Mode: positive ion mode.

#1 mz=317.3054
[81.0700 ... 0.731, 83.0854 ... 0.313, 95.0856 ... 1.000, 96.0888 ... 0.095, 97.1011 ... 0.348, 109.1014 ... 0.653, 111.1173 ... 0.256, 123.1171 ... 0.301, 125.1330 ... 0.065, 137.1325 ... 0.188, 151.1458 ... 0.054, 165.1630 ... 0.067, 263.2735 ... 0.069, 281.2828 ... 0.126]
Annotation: Ion C19H41O3+, likely [M+H]+ of C19H40O3; structure open. (p = 0.98). Retention time: 5.5 min.

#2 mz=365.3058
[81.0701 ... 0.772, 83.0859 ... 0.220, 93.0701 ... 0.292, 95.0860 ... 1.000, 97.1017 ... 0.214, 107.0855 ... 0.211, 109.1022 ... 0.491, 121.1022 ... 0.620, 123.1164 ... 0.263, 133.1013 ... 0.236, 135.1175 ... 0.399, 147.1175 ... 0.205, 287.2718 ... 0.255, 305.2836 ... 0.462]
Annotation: The ion is C23H41O3+. (p = 1.00). Retention time: 5.8 min.

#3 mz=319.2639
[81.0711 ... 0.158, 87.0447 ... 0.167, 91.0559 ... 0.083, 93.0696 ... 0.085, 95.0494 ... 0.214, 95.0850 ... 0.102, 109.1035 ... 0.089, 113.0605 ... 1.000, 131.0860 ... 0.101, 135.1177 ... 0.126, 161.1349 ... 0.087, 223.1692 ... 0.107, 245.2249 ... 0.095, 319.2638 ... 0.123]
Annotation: The ion is C21H35O2+. (p = 1.00). Retention time: 5.0 min.

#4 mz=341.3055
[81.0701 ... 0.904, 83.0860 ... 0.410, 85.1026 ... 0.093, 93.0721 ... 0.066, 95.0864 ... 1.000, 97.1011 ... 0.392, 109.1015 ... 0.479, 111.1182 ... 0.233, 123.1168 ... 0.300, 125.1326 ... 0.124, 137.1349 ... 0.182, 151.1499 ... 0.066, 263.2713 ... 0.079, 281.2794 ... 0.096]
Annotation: The ion is C21H41O3+. (p = 0.99). Retention time: 6.2 min.

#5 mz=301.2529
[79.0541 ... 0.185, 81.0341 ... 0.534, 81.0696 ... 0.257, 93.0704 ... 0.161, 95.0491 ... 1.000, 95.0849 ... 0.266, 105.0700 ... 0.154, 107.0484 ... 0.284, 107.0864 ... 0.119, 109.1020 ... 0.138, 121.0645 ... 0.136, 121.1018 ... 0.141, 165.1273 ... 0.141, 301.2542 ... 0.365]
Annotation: The ion is C21H33O+. (p = 0.98). Retention time: 5.6 min.
Ranked candidates for C21H32O [M+H]+: 2-[(1E,8Z,11Z)-heptadeca-1,8,11-trienyl]furan, CCCCCC=CCC=CCCCCCC=Cc1ccco1, p=19% | other, p=81%

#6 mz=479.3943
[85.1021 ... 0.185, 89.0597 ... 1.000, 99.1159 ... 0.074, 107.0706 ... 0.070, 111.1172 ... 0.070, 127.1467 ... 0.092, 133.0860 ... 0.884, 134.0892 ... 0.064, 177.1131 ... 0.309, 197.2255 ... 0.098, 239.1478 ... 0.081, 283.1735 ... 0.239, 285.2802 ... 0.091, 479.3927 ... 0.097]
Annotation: Ion C26H55O7+, likely [M+H]+ of C26H54O7; structure open. (p = 0.98). Retention time: 5.5 min.
Ranked candidates for C26H54O7 [M+H]+: 3,6,9,12,15,18-Hexaoxadotriacontan-1-ol, CCCCCCCCCCCCCCOCCOCCOCCOCCOCCOCCO, p=47% | other, p=53%

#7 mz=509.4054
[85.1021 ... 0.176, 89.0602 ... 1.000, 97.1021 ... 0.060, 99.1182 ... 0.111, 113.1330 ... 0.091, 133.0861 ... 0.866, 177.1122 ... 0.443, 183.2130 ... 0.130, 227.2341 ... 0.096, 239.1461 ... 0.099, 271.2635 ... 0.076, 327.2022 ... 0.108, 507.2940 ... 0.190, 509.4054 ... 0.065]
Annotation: Ion C27H57O8+, likely [M+H]+ of C27H56O8; structure open. (p = 0.97). Retention time: 5.1 min.
Ranked candidates for C27H56O8 [M+H]+: CCCCCCCCCCCCCOCCOCCOCCOCCOCCOCCOCCO, p=13% | CC(C)CCCCCCCCCCOCCOCCOCCOCCOCCOCCOCCO, p=9% | other, p=78%

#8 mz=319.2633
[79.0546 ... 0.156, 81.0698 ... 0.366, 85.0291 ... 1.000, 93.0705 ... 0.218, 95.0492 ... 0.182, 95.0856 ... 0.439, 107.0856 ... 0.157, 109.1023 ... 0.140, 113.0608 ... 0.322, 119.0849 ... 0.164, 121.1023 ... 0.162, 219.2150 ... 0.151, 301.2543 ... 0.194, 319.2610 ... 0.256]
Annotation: The ion is C21H35O2+. (p = 1.00). Retention time: 5.7 min.

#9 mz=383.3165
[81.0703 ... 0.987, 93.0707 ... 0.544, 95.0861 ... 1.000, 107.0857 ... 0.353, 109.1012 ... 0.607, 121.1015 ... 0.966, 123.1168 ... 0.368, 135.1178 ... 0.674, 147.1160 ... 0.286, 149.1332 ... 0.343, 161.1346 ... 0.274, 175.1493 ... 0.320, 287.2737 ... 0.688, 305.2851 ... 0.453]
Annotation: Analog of Avocadene 2-acetate (C=CCCCCCCCCCCCC(O)CC(CO)OC(C)=O); mass difference +54.0470, +C4H6. 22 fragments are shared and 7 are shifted. So [M+H]+ of C23H42O4. The formula is firmer than the structure. Retention time: 5.8 min.

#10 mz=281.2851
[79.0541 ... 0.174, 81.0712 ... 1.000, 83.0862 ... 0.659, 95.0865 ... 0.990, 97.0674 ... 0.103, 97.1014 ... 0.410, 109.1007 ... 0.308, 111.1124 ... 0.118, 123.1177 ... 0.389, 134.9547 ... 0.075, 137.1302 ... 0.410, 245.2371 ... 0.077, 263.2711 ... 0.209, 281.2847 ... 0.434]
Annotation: The ion is C19H37O+. (p = 1.00). Retention time: 5.5 min.

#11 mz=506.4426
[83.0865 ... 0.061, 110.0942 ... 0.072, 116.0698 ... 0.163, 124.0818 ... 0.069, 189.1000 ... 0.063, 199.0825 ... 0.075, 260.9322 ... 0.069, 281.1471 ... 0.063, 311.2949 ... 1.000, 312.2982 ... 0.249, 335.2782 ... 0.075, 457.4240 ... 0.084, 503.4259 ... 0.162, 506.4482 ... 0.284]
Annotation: No confident match or formula. Retention time: 6.8 min.

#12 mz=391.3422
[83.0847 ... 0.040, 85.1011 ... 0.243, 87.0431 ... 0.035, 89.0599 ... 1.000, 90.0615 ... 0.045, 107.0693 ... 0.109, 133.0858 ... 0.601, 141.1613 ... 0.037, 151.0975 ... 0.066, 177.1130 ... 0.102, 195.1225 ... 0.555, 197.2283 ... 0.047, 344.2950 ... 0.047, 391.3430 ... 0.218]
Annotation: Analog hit: 3,6,9,12-Tetraoxatetracosan-1-ol | CCCCCCCCCCCCOCCOCCOCCOCCO | [M+H]+ | delta +28.0313 | +C2H4. 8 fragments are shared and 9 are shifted. Ion C22H47O5+, neutral C22H46O5. The scaffold is a hypothesis. Retention time: 5.7 min.

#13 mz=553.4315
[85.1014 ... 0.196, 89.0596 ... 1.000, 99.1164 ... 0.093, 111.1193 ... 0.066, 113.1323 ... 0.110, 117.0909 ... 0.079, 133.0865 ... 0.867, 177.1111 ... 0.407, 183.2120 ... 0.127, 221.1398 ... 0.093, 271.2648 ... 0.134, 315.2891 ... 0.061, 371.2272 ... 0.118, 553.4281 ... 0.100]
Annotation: Ion C29H61O9+, likely [M+H]+ of C29H60O9; structure open. (p = 0.96). Retention time: 5.0 min.
Ranked candidates for C29H60O9 [M+H]+: CCCCCCCCCCCCCOCCOCCOCCOCCOCCOCCOCCOCCO, p=36% | CC(C)CCCCCCCCCCOCCOCCOCCOCCOCCOCCOCCOCCO, p=5% | other, p=59%

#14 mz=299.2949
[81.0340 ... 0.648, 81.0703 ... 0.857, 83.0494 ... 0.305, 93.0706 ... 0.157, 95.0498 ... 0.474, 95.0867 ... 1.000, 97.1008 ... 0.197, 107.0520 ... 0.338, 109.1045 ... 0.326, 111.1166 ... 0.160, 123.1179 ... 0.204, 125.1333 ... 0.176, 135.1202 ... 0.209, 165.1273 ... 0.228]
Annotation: The ion is C19H39O2+. (p = 0.99). Retention time: 5.5 min.
Ranked candidates for C19H38O2 [M+H]+: pristanate, CC(C)CCCC(C)CCCC(C)CCCC(C)C(=O)O, p=30% | 10-hydroxynonadecan-2-one, CCCCCCCCCC(O)CCCCCCCC(C)=O, p=7% | 4-Hydroxy-6-nonadecanone, CCCCCCCCCCCCCC(=O)CC(O)CCC, p=4% | other, p=59%

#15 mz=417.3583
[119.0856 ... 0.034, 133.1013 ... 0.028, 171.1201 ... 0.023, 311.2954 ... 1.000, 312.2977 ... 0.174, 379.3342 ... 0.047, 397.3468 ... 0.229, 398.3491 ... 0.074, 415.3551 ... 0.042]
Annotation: Ion C24H49O5+, likely [M+H]+ of C24H48O5; structure open. Likely class: Fatty Acyls. (p = 0.96). Retention time: 6.9 min.
Ranked candidates for C24H48O5 [M+H]+: 2-[2-(2-hydroxyethoxy)ethoxy]ethyl octadecanoate, CCCCCCCCCCCCCCCCCC(=O)OCCOCCOCCO, p=48% | 2-[2-(2-hydroxyethoxy)ethoxy]ethyl 16-methylheptadecanoate, CC(C)CCCCCCCCCCCCCCC(=O)OCCOCCOCCO, p=25% | other, p=27%

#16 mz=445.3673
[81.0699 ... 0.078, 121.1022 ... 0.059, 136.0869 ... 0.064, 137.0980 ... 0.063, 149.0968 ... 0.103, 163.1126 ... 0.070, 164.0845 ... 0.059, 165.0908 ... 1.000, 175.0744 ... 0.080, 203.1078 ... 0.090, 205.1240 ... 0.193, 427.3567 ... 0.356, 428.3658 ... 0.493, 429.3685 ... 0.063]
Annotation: The ion is C29H49O3+. Likely class: Prenol lipids. (p = 1.00). Retention time: 7.0 min.

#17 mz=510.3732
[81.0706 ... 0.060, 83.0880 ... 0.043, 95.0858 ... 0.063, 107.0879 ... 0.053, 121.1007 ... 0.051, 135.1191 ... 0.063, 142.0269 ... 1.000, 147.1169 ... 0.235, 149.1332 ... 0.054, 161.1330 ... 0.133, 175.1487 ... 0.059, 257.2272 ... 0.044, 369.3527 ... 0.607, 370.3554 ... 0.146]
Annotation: Level 2: C29H52NO4P | [M+H]+ | CC(C)CCCC(C)C1CCC2C3CC=C4CC(OP(=O)(O)OCCN)CCC4(C)C3CCC12C. Retention time: 6.1 min.

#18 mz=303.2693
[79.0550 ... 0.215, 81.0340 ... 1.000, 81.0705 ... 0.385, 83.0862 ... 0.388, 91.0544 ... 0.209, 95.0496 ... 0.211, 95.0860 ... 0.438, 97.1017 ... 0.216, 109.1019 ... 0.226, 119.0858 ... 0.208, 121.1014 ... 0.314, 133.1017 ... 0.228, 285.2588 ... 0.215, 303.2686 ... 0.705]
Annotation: The ion is C21H35O+. (p = 1.00). Retention time: 5.9 min.

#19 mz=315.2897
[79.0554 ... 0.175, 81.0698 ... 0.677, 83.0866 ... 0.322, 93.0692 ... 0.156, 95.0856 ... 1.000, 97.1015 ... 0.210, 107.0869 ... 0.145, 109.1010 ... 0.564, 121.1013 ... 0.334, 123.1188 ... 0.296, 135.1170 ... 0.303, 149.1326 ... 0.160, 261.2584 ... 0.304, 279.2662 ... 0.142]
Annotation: Ion C19H39O3+, likely [M+H]+ of C19H38O3; structure open. (p = 0.93). Retention time: 5.0 min.

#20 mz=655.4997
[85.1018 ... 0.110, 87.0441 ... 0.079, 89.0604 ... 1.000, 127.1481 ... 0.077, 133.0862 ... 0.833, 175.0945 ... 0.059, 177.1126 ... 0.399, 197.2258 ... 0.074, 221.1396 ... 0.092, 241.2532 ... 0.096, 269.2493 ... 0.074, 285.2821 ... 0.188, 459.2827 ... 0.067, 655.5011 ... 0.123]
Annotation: Ion C34H71O11+, likely [M+H]+ of C34H70O11; structure open. (p = 0.95). Retention time: 5.3 min.
Ranked candidates for C34H70O11 [M+H]+: CCCCCCCCCCCCCCOCCOCCOCCOCCOCCOCCOCCOCCOCCOCCO, p=47% | other, p=53%

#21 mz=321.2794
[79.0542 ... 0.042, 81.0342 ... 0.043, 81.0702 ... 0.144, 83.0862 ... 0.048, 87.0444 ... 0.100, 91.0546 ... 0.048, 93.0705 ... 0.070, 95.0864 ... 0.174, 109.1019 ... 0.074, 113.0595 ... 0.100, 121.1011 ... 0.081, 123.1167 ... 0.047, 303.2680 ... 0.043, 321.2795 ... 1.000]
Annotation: The ion is C21H37O2+. (p = 1.00). Retention time: 5.2 min.

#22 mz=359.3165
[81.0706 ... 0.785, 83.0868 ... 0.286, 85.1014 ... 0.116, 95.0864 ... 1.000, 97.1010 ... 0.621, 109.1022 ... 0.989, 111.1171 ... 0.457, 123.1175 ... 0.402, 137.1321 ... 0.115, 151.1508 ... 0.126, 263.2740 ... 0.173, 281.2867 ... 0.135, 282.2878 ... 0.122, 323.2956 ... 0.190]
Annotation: Ion C21H43O4+, likely [M+H]+ of C21H42O4; structure open. (p = 0.98). Retention time: 6.2 min.
Ranked candidates for C21H42O4 [M+H]+: CCCCCCCCCCCCCCCC(O)CC(O)COC(C)=O (in silico), p=15% | other, p=85%

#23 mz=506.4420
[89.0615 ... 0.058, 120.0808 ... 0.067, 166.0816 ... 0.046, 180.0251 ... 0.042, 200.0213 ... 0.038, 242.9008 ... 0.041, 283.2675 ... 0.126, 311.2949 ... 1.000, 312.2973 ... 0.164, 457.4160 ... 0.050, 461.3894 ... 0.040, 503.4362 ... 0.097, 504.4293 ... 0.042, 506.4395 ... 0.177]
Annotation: No confident match or formula. Retention time: 6.7 min.

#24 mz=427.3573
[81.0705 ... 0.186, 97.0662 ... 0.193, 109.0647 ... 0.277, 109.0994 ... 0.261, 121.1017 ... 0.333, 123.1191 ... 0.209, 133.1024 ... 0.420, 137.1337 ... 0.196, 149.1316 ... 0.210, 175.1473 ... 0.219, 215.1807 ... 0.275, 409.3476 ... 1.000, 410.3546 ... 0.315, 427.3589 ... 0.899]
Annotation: The ion is C29H47O2+. (p = 0.98). Retention time: 6.6 min.

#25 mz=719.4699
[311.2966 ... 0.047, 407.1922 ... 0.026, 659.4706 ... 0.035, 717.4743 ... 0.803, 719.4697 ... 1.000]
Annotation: No annotation. Retention time: 6.3 min.

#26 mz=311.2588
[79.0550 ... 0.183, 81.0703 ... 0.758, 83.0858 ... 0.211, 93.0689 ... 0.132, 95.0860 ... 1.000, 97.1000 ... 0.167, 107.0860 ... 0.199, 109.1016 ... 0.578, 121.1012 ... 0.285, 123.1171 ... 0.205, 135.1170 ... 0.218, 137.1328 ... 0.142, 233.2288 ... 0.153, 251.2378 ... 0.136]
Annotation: The ion is C19H35O3+. (p = 1.00). Retention time: 4.9 min.

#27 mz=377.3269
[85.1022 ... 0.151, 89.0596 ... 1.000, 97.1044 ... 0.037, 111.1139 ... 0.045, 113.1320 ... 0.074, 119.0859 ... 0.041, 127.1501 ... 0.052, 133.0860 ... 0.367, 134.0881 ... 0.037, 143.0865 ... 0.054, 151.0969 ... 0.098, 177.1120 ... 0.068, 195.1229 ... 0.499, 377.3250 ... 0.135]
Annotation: Ion C21H45O5+, likely [M+H]+ of C21H44O5; structure open. (p = 0.96). Retention time: 5.3 min.
Ranked candidates for C21H44O5 [M+H]+: 2-[2-[2-(2-tridecoxyethoxy)ethoxy]ethoxy]ethanol, CCCCCCCCCCCCCOCCOCCOCCOCCO, p=43% | 2-[2-[2-[2-(11-methyldodecoxy)ethoxy]ethoxy]ethoxy]ethanol, CC(C)CCCCCCCCCCOCCOCCOCCOCCO, p=5% | other, p=52%

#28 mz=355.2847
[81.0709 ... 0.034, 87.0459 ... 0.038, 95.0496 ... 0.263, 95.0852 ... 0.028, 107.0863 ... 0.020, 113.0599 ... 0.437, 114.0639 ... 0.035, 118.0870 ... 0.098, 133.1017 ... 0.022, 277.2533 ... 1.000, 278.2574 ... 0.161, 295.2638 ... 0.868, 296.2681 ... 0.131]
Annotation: Ion C21H39O4+, likely [M+H]+ of C21H38O4; structure open. (p = 0.97). Retention time: 6.0 min.
Ranked candidates for C21H38O4 [M+H]+: Persenone B, CCCCCCCCCCCCCC=CC(=O)CC(O)COC(C)=O, p=38% | C=CCCCCCCCC(O)C1CC(OC(C)=O)C(CCCCC)O1, p=3% | other, p=59%

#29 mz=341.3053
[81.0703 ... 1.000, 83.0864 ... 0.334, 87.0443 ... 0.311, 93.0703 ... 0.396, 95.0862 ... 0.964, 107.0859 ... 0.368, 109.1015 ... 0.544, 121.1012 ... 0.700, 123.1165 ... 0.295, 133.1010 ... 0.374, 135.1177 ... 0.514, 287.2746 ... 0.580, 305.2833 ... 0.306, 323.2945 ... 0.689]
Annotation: Ion C21H41O3+, likely [M+H]+ of C21H40O3; structure open. (p = 0.98). Retention time: 5.2 min.
Ranked candidates for C21H40O3 [M+H]+: henicosa-12,15-diene-1,2,4-triol, CCCCCC=CCC=CCCCCCCCC(O)CC(O)CO, p=27% | henicosa-12,15-diene-1,2,3-triol, CCCCCC=CCC=CCCCCCCCCC(O)C(O)CO, p=5% | other, p=68%

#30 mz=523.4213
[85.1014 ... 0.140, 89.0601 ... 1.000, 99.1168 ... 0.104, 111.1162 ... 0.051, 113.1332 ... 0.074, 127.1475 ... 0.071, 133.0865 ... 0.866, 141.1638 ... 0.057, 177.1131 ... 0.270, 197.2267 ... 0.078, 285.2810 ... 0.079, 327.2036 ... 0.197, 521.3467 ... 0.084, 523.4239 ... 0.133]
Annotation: Ion C28H59O8+, likely [M+H]+ of C28H58O8; structure open. (p = 0.95). Retention time: 5.4 min.
Ranked candidates for C28H58O8 [M+H]+: CCCCCCCCCCCCCCOCCOCCOCCOCCOCCOCCOCCO, p=30% | other, p=70%

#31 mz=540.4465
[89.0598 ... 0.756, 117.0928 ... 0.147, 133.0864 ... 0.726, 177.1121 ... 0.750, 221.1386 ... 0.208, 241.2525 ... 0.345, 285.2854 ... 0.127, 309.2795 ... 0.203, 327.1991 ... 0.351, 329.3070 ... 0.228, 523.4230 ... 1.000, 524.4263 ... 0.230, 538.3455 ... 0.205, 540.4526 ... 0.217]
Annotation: Ion C28H62NO8+, likely [M+NH4]+ of C28H58O8; structure open. Likely class: Organooxygen compounds. (p = 0.92). Retention time: 5.4 min.
Ranked candidates for C28H58O8 [M+NH4]+: CCCCCCCCCCCCCCOCCOCCOCCOCCOCCOCCOCCO, p=52% | other, p=48%

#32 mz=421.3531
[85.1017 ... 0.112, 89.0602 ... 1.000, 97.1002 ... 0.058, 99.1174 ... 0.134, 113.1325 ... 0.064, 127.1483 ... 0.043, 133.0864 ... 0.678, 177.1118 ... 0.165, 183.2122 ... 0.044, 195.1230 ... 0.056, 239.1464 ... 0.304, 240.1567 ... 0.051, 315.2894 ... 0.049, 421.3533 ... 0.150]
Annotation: Ion C23H49O6+, likely [M+H]+ of C23H48O6; structure open. Likely class: Organooxygen compounds. (p = 0.94). Retention time: 5.2 min.
Ranked candidates for C23H48O6 [M+H]+: 2-[2-[2-[2-(2-tridecoxyethoxy)ethoxy]ethoxy]ethoxy]ethanol, CCCCCCCCCCCCCOCCOCCOCCOCCOCCO, p=46% | CC(C)CC(C)CC(C)CC(C)COCCOCCOCCOCCOCCO, p=4% | CC(C)CC(C)CCCC(C)CCOCCOCCOCCOCCOCCO, p=3% | other, p=47%

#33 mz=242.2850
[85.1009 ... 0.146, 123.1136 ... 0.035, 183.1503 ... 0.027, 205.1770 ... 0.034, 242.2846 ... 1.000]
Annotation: The ion is C16H36N+. (p = 1.00). Retention time: 6.0 min.

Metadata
Organism: Homo sapiens
Instrument: maXis
Material: feces (swab extract)
Extract: 90% ethanol
Dataset: AMG 500 09202016
